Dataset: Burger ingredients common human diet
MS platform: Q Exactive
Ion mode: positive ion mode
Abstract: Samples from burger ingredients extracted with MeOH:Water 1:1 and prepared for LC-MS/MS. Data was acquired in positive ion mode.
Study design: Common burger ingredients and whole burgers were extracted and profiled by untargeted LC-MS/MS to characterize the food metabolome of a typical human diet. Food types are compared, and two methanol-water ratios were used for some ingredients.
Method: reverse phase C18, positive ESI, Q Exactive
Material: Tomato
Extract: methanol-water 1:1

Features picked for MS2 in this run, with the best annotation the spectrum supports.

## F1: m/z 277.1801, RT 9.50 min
277.1804	12 (C17H25O3+ (precursor))
231.1747	9 (C16H23O+)
137.0598	100 (C8H9O2+)
135.1169	9 (C10H15+)
121.1013	8 (C9H13+)
111.0442	13 (C6H7O2+)
109.1013	7 (C8H13+)
107.0856	9 (C8H11+)
93.0700	9 (C7H9+)
81.0701	14 (C6H9+)
-> Composition C17H25O3+; not identified further. Estimated probability 1.00.

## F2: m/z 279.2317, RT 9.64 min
279.2313	20 (C18H31O2+ (precursor))
261.1855	15
163.1119	34 (C11H15O+)
151.1120	100 (C10H15O+)
109.1013	22 (C8H13+)
95.0856	49 (C7H11+)
95.0492	27 (C6H7O+)
81.0701	53 (C6H9+)
71.0859	16 (C5H11+)
67.0547	33 (C5H7+)
-> Composition C18H31O2+; not identified further. Estimated probability 1.00.

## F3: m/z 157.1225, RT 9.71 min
115.9642	68
95.0856	28 (C7H11+)
93.0700	47 (C7H9+)
87.0442	67 (C4H7O2+)
83.0494	100 (C5H7O+)
81.0701	27 (C6H9+)
79.0545	37 (C6H7+)
69.0703	33 (C5H9+)
57.0340	22 (C3H5O+)
55.0548	26 (C4H7+)
-> Composition C9H17O2+; not identified further. Estimated probability 1.00.

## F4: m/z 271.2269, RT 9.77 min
271.2269	52 (C16H31O3+ (precursor))
217.1954	52 (C16H25+)
127.1118	53 (C8H15O+)
113.0962	48 (C7H13O+)
109.1013	56 (C8H13+)
95.0856	61 (C7H11+)
85.1014	55 (C6H13+)
81.0701	49 (C6H9+)
69.0703	49 (C5H9+)
57.0704	100 (C4H9+)
-> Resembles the [M+H]+ spectrum of FA 18:2;O (m/z 297.2424); the precursor differs by -C2H2. Formula C16H30O3, [M+H]+. The link is tentative.

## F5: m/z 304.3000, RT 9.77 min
304.3002	100 (C21H38N+ (precursor))
212.2375	22 (C14H30N+)
91.0543	40 (C7H7+)
58.0657	14 (C3H8N+)
-> Benzododecinium, CCCCCCCCCCCC[N+](C)(C)Cc1ccccc1 or a close isomer (C21H38N, [M]+). Class: Benzene and substituted derivatives. Estimated probability 0.97.
Chance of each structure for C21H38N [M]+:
Benzododecinium, CCCCCCCCCCCC[N+](C)(C)Cc1ccccc1, p=97%
other, p=3%
